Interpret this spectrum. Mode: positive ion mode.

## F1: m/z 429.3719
mid, 5-30%: [95.085 [C7H11+] / 163.110 / 429.372 [C29H49O2+ (precursor)] / 368.799 / 111.116 [C8H15+] / 64.979 / 71.086 [C5H11+] / 225.181 / 57.034 [C3H5O+] / 275.796 / 137.133 [C10H17+] / 280.816 / 57.071 [C4H9+]]
high, >30%: [165.090 [C10H13O2+]]
Annotation?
Composition C29H49O2+; not identified further. Confidence 0.94.

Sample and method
Species: Homo sapiens
Acquired on: 6545 Q-TOF LC/MS
Study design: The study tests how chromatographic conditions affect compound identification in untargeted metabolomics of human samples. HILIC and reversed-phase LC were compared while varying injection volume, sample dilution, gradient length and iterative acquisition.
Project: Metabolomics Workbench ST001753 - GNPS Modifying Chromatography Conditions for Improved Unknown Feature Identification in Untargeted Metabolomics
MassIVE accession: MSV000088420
